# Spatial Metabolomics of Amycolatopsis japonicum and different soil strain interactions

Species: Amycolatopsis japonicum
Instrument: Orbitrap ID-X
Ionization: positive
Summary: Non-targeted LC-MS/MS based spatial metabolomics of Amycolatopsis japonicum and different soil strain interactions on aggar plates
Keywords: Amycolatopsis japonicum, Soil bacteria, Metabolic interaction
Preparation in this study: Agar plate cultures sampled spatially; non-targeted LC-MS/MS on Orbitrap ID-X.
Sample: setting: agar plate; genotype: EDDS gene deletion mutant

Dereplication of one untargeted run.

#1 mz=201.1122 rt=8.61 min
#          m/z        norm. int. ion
1          95.085     100        C7H11+
2          81.070     91         C6H9+
3          67.054     39         C5H7+
4          123.080    33         C8H11O+ (C2H6O3 lost)
5          127.075    22         C7H11O2+ (C3H6O2 lost)
6          55.934     15
7          85.065     15         C5H9O+
8          69.033     14         C4H5O+
9          72.937     11
10         83.049     9          C5H7O+
11         90.947     8
12         165.091    8          C10H13O2+ (2 H2O lost)
13         105.070    7          C8H9+ (C2H8O4 lost)
14         79.054     7          C6H7+
15         114.949    7
16         93.070     7          C7H9+
17         119.085    7          C9H11+ (CH6O4 lost)
18         69.070     7          C5H9+
Call: Composition C10H17O4+; not identified further.

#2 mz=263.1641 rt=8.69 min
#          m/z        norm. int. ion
1          159.117    100        C12H15+
2          131.085    27         C10H11+
3          144.093    25         C11H12+•
4          187.112    19         C13H15O+ (C3H8O2 lost)
5          119.085    18         C9H11+
6          117.070    18         C9H9+
7          105.070    18         C8H9+
8          59.049     10         C3H7O+
9          133.101    8          C10H13+
10         91.054     6          C7H7+
11         129.070    5          C10H9+
12         157.101    4          C12H13+
13         205.123    4
14         67.054     3
15         107.085    3
16         145.101    3
17         93.070     3
18         177.128    2
19         130.077    2
20         55.054     2
Call: Composition C16H23O3+; not identified further.

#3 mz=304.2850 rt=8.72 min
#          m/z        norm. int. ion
1          122.081    100        C4H12NO3+
2          74.060     61         C3H8NO+
3          58.065     44         C3H8N+
4          304.286    28         C17H38NO3+ precursor
5          71.085     20         C5H11+
6          118.086    17         C5H12NO2+
7          86.060     12         C4H8NO+
8          85.101     11         C6H13+
9          60.044     8          C2H6NO+
10         256.263    4
11         68.049     3
12         88.076     3
13         104.071    2
14         87.058     2
15         75.101     2
16         203.132    2
Call: Composition C17H38NO3+; not identified further.

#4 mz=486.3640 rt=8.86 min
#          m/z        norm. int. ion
1          89.060     100        C4H9O2+
2          133.086    52         C6H13O3+
3          376.175    31
4          74.060     16
5          177.111    8          C8H17O4+
6          187.171    8
7          237.064    7
8          254.765    7
9          268.083    7
10         431.701    6
11         82.068     5
Call: Ion C23H52NO9+, likely [M+NH4]+ of C23H48O9; structure open. Likely class: Organooxygen compounds.
Structure candidates for C23H48O9 [M+NH4]+, most likely first: CCCCCCCOCCOCCOCCOCCOCCOCCOCCOCCO: 51%; CCC(C)CCCOCCOCCOCCOCCOCCOCCOCCOCCO: 7%; none of these: 42%

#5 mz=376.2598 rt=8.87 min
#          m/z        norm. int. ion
1          376.259    100        C21H34N3O3+ precursor
2          302.186    27         C17H24N3O2+ (C4H10O lost)
3          209.128    21         C11H17N2O2+
4          293.186    15         C16H25N2O3+ (C5H9N lost)
5          292.202    15         C16H26N3O2+ (C5H8O lost)
6          275.176    7          C16H23N2O2+
7          218.129    5          C12H16N3O+
8          126.055    3          C6H8NO2+
9          219.113    3          C12H15N2O2+
10         210.113    2          C11H16NO3+
11         358.249    2          C21H32N3O2+ (H2O lost)
12         125.071    2          C6H9N2O+
13         208.144    2          C11H18N3O+
14         274.192    1
15         343.223    1
Call: Composition C21H34N3O3+; not identified further.

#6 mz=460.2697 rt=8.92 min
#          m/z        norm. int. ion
1          119.085    100        C9H11+
2          213.149    58         C12H21O3+
3          135.081    28         C9H11O+
4          167.107    19         C10H15O2+
5          74.060     19
6          143.070    19         C7H11O3+
7          185.117    19         C10H17O3+
8          121.101    12         C9H13+
9          195.138    12         C12H19O2+
10         95.085     8          C7H11+
11         100.076    8
12         118.086    7
13         111.080    6          C7H11O+
14         125.059    6          C7H9O2+
15         107.085    6          C8H11+
16         67.054     6          C5H7+
17         89.060     6
18         134.884    6
19         71.085     5          C5H11+
20         139.009    5
Call: Composition C26H38NO6+; not identified further.

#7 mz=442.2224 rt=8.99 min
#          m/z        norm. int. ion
1          137.060    100        C8H9O2+
2          195.065    66         C10H11O4+
3          153.055    41         C8H9O3+
4          151.075    20         C9H11O2+
5          135.117    20         C10H15+
6          149.060    19         C9H9O2+
7          121.101    17         C9H13+
8          133.101    17         C10H13+
9          213.128    16         C15H17O+
10         229.146    16         C15H19NO+•
11         107.085    13         C8H11+
12         89.059     12
13         177.055    11         C10H9O3+
14         184.060    10         C8H10NO4+
15         166.085    10         C9H12NO2+
16         134.060    10         C8H8NO+
17         230.154    9          C15H20NO+
18         74.060     7          C3H8NO+
19         93.069     7          C7H9+
20         424.210    7          C25H30NO5+ (H2O lost)
21         200.106    7          C13H14NO+
22         396.218    7          C24H30NO4+ (CH2O2 lost)
23         242.154    6          C16H20NO+
24         214.123    6          C14H16NO+
25         195.117    6          C15H15+
26         167.070    6          C9H11O3+
27         133.086    6
28         171.117    6          C13H15+
Call: Ion C25H32NO6+, likely [M+H]+ of C25H31NO6; structure open.

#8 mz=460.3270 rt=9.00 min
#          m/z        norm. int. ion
1          181.122    100        C11H17O2+
2          125.096    49         C8H13O+
3          199.133    45         C11H19O3+
4          107.085    15         C8H11+
5          81.070     13         C6H9+
6          143.070    13         C7H11O3+
7          217.143    11         C11H21O4+
8          97.101     7          C7H13+
9          135.117    7          C10H15+
10         125.059    7          C7H9O2+
11         139.111    5          C9H15O+
12         163.112    4          C11H15O+
13         79.054     4          C6H7+
14         67.054     4
15         83.049     3          C5H7O+
16         153.127    3          C10H17O+
17         137.096    2          C9H13O+
18         93.070     2          C7H9+
Call: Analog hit: Bonactin | CCC(O)CC1CCC(C(C)C(=O)OC(C)CC2CCC(C(C)C(=O)O)O2)O1 | [M+NH4]+ | delta +42.0470 | +C3H6. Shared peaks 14, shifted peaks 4. Ion C24H46NO7+, neutral C24H42O7. The link is tentative.

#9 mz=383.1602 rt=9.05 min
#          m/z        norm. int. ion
1          208.064    100        C13H8N2O+•
2          236.058    72         C14H8N2O2+•
3          254.069    48         C14H10N2O3+•
4          383.161    19         C21H23N2O5+ precursor
5          306.136    10
6          212.057    8
7          253.061    8          C14H9N2O3+
8          84.080     8          C5H10N+
9          180.068    7
10         209.070    7          C13H9N2O+
11         324.169    6
12         69.993     5          C2NO2+
Call: Best ion formula, uncertain: C21H23N2O5+.
Structure candidates for C21H22N2O5 [M+H]+, most likely first: CCCCC(C(=O)O)C(O)c1cccc2nc3c(C(=O)OC)cccc3nc12 (in silico): 10%; none of these: 90%

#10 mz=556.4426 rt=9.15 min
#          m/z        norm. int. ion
1          89.060     100        C4H9O2+
2          133.086    70         C6H13O3+
3          74.060     50
4          185.098    43
5          359.092    41
6          371.228    34         C16H35O9+
7          118.086    24
8          177.112    16         C8H17O4+
9          375.170    14
10         155.010    8
11         87.044     6          C4H7O2+
12         327.207    6
13         278.102    6
14         316.152    6
15         283.176    6
16         407.199    6
17         314.283    5
18         504.567    5
19         294.361    5
20         215.936    5
21         145.152    4
22         167.014    4
Call: Composition C28H62NO9+; not identified further.

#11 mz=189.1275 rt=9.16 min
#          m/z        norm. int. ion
1          119.085    100        C9H11+ (C4H6O lost)
2          147.081    45         C10H11O+ (C3H6 lost)
3          189.128    38         C13H17O+ precursor
4          174.104    28         C12H14O+•
5          105.070    27         C8H9+ (C5H8O lost)
6          133.101    26         C10H13+ (C3H4O lost)
7          159.081    20         C11H11O+ (C2H6 lost)
8          161.133    18         C12H17+ (CO lost)
9          91.054     17         C7H7+ (C6H10O lost)
10         55.054     15         C4H7+
11         67.054     12         C5H7+
12         135.081    12         C9H11O+ (C4H6 lost)
13         161.096    8          C11H13O+ (C2H4 lost)
14         160.088    8
15         79.054     8          C6H7+
16         121.065    7          C8H9O+ (C5H8 lost)
17         156.093    7
18         131.085    7          C10H11+ (C3H6O lost)
19         145.065    6          C10H9O+ (C3H8 lost)
20         117.070    5          C9H9+ (C4H8O lost)
21         107.085    5          C8H11+ (C5H6O lost)
22         93.070     5          C7H9+ (C6H8O lost)
23         171.117    5          C13H15+ (H2O lost)
24         81.070     5          C6H9+
25         69.033     5          C4H5O+
26         121.101    4
27         65.038     4
28         69.070     4
Call: Composition C13H17O+; not identified further.

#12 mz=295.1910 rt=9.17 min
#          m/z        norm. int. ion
1          85.028     100        C4H5O2+
2          133.065    94         C9H9O+
3          57.070     73         C4H9+
4          101.023    66         C4H5O3+
5          221.118    49         C13H17O3+ (C4H10O lost)
6          175.112    40         C12H15O+
7          139.112    37         C9H15O+
8          193.123    28         C12H17O2+
9          133.101    27         C10H13+
10         83.085     20         C6H11+
11         165.055    17         C9H9O3+
12         57.033     17         C3H5O+
13         73.028     17         C3H5O2+
14         161.096    16         C11H13O+
15         137.060    15         C8H9O2+
16         121.101    14         C9H13+
17         119.086    14         C9H11+
18         203.107    11
19         105.070    10         C8H9+
20         239.128    8          C13H19O4+ (C4H8 lost)
21         107.085    8          C8H11+
22         97.028     8          C5H5O2+
23         179.107    8          C11H15O2+
24         123.080    8          C8H11O+
25         83.049     7          C5H7O+
26         147.117    7          C11H15+
27         189.127    6          C13H17O+
28         137.096    5          C9H13O+
Call: Composition C17H27O4+; not identified further.

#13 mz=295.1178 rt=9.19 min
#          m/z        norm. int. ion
1          133.065    100        C9H9O+
2          85.028     18         C4H5O2+
3          57.070     11         C4H9+
4          101.023    10         C4H5O3+
5          97.028     8          C5H5O2+
6          221.118    7          C13H17O3+ (C2H2O3 lost)
7          123.080    7          C8H11O+
8          175.112    6          C12H15O+
9          105.070    6          C8H9+
10         107.085    6          C8H11+
11         139.112    5          C9H15O+
12         133.101    5          C10H13+
13         193.122    3
14         83.085     3
15         121.101    3
16         151.076    3
17         161.096    3
18         57.033     3
19         69.033     3
20         73.028     3
21         99.044     3
22         81.033     2
Call: Composition C15H19O6+; not identified further. Possibly formed in the source.

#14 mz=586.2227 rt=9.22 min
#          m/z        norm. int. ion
1          407.144    100        C21H17F2N6O+
2          89.059     92
3          406.190    82
4          133.086    52
5          379.148    32         C20H17F2N6+
6          371.229    30
7          285.244    28
8          439.170    28         C22H21F2N6O2+
9          536.186    21         C26H24F2N7O4+ (CH6O2 lost)
10         568.213    15         C27H28F2N7O5+ (H2O lost)
11         130.050    13         C5H8NO3+
12         239.149    13         C10H23O6+
13         74.060     13         C3H8NO+
14         380.156    11
15         222.053    11
16         346.168    11
17         374.163    11
18         335.103    10
19         177.113    10
20         425.152    10
21         354.066    9
22         283.178    8
23         407.199    7
24         299.047    7
25         423.135    6
26         300.056    6
27         494.174    6
28         84.044     6          C4H6NO+
Call: Ion C27H30F2N7O6+; neutral C27H29F2N7O6, RDBE 16; structure open.

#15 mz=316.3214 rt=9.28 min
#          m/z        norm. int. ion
1          106.086    100
2          316.321    67         C19H42NO2+ precursor
3          88.075     62
4          70.065     24
5          71.085     11         C5H11+
6          85.101     4          C6H13+
Call: Composition C19H42NO2+; not identified further.

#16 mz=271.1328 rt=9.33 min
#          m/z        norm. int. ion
1          271.133    100        C17H19O3+ precursor
2          225.128    89         C16H17O+ (CH2O2 lost)
3          253.123    80         C17H17O2+ (H2O lost)
4          201.091    33         C13H13O2+ (C4H6O lost)
5          229.087    26         C14H13O3+ (C3H6 lost)
6          197.133    23         C15H17+ (C2H2O3 lost)
7          147.081    17         C10H11O+
8          207.118    12         C16H15+ (CH2O2 + H2O lost)
9          182.109    11         C14H14+•
10         201.128    10         C14H17O+ (C3H2O2 lost)
11         210.105    10
12         256.112    9
13         243.139    8
14         187.112    5          C13H15O+ (C4H4O2 lost)
15         160.918    5
16         228.076    5
17         162.140    4
18         74.059     4
Call: Composition C17H19O3+; not identified further.

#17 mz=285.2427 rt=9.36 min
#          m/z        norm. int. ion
1          57.070     100        C4H9+
2          57.033     45         C3H5O+
3          81.070     45         C6H9+
4          95.085     41         C7H11+
5          71.085     39         C5H11+
6          69.070     33         C5H9+
7          67.054     20         C5H7+
8          85.101     18         C6H13+
9          285.243    17         C17H33O3+ precursor
10         109.101    16         C8H13+
11         97.101     13         C7H13+
12         83.085     13         C6H11+
13         98.961     9
14         123.117    8          C9H15+
15         115.964    7
16         116.972    7
17         111.117    6          C8H15+
18         89.059     5
19         229.217    5          C14H29O2+ (C3H4O lost)
20         137.133    5          C10H17+
21         233.900    4
22         210.884    4
23         103.075    4
24         215.891    2
Call: Composition C17H33O3+; not identified further.

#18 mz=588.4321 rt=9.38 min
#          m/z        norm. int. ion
1          89.059     100        C4H9O2+
2          133.086    46         C6H13O3+
3          177.112    13         C8H17O4+
4          87.044     10         C4H7O2+
5          117.091    7          C6H13O2+
6          201.185    5          C12H25O2+
7          571.405    4          C28H59O11+ (NH3 lost)
8          74.060     4
9          459.283    4
10         157.159    4
11         245.213    3
12         443.655    2
13         283.176    2
Call: Ion C28H62NO11+, likely [M+NH4]+ of C28H58O11; structure open. Likely class: Organooxygen compounds.
Structure candidates for C28H58O11 [M+NH4]+, most likely first: CCCCCCCCOCCOCCOCCOCCOCCOCCOCCOCCOCCOCCO: 35%; CCCCC(CC)COCCOCCOCCOCCOCCOCCOCCOCCOCCOCCO: 7%; none of these: 58%

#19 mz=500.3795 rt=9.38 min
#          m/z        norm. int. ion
1          89.059     100        C4H9O2+
2          133.086    44         C6H13O3+
3          71.085     22         C5H11+
4          177.112    11         C8H17O4+
5          74.060     9
6          73.064     7          C4H9O+
7          371.228    5          C16H35O9+
8          490.831    4
9          87.044     4          C4H7O2+
10         283.175    4
11         400.807    4
12         233.043    3
13         185.878    3
14         344.693    3
15         407.053    3
Call: Ion C24H54NO9+, likely [M+NH4]+ of C24H50O9; structure open. Likely class: Organooxygen compounds.
Structure candidates for C24H50O9 [M+NH4]+, most likely first: CCCCCCCCOCCOCCOCCOCCOCCOCCOCCOCCO: 30%; CCCCC(CC)COCCOCCOCCOCCOCCOCCOCCOCCO: 3%; none of these: 67%

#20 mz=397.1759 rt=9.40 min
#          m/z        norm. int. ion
1          236.058    100        C14H8N2O2+•
2          208.063    90         C13H8N2O+•
3          268.085    90         C15H12N2O3+•
4          347.139    37         C21H19N2O3+ (CH6O2 lost)
5          383.160    20         C21H23N2O5+ (CH2 lost)
6          397.176    15         C22H25N2O5+ precursor
7          237.066    14         C14H9N2O2+
8          253.061    13         C14H9N2O3+
9          209.071    11         C13H9N2O+
10         320.152    11         C20H20N2O2+•
11         379.165    10         C22H23N2O4+ (H2O lost)
12         240.090    9
13         240.054    8
14         211.050    8          C12H7N2O2+
15         254.069    8
16         276.089    7
17         319.144    7          C20H19N2O2+ (C2H6O3 lost)
18         267.077    7          C15H11N2O3+
19         212.058    6
20         260.131    6
21         288.126    6
22         277.098    6          C17H13N2O2+
23         251.082    4
24         218.084    3
25         119.086    3
26         289.135    3
27         269.092    3
28         365.150    3
Call: Ion C22H25N2O5+, likely [M+H]+ of C22H24N2O5; structure open. Likely class: Diazanaphthalenes.
Structure candidates for C22H24N2O5 [M+H]+, most likely first: Streptophenazine E, CCCCC(O)C(C(=O)OC)c1cccc2nc3c(C(=O)OC)cccc3nc12: 7%; CCCCC(C(=O)OC)C(O)c1cccc2nc3c(C(=O)OC)cccc3nc12 (in silico): 5%; none of these: 88%

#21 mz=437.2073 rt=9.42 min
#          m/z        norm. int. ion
1          387.170    100        C24H23N2O3+ (CH6O2 lost)
2          359.175    71         C23H23N2O2+ (C2H6O3 lost)
3          251.081    68         C15H11N2O2+
4          277.097    67         C17H13N2O2+
5          419.196    52         C25H27N2O4+ (H2O lost)
6          303.119    47
7          276.089    35         C17H12N2O2+•
8          405.182    29         C24H25N2O4+ (CH4O lost)
9          334.095    28         C19H14N2O4+•
10         335.103    28         C19H15N2O4+
11         95.085     25         C7H11+
12         225.110    24
13         74.060     24         C3H8NO+
14         336.110    24         C19H16N2O4+•
15         269.092    19         C15H13N2O3+
16         360.183    17         C23H24N2O2+•
17         345.159    15         C22H21N2O2+ (C3H8O3 lost)
18         267.077    14         C15H11N2O3+
19         355.143    13         C23H19N2O2+ (C2H10O3 lost)
20         304.083    13         C18H12N2O3+•
21         331.146    13
22         327.150    13         C22H19N2O+
23         305.092    12         C18H13N2O3+
24         89.059     12
25         377.186    12         C23H25N2O3+ (C2H4O2 lost)
26         303.077    12
27         275.081    12         C17H11N2O2+
28         265.098    10         C16H13N2O2+
Call: Ion C25H29N2O5+, likely [M+H]+ of C25H28N2O5; structure open.

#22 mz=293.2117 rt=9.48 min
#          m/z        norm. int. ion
1          123.080    100        C8H11O+
2          293.212    27         C18H29O3+ precursor
3          237.149    24         C14H21O3+ (C4H8 lost)
4          81.070     17         C6H9+
5          83.085     13         C6H11+
6          111.080    13         C7H11O+
7          109.065    13         C7H9O+
8          69.070     12         C5H9+
9          93.070     12         C7H9+
10         95.085     10         C7H11+
11         135.080    9          C9H11O+
12         179.143    8          C12H19O+
13         107.085    8          C8H11+
14         177.128    7          C12H17O+
15         121.101    6          C9H13+
16         137.096    6          C9H13O+
17         159.117    6          C12H15+
18         119.086    6          C9H11+
19         67.054     5          C5H7+
20         133.101    5          C10H13+
21         109.101    4          C8H13+
22         105.070    4          C8H9+
23         135.117    4
24         79.054     4
25         275.202    4
26         123.117    3
27         145.101    3
28         71.049     3
Call: Composition C18H29O3+; not identified further.
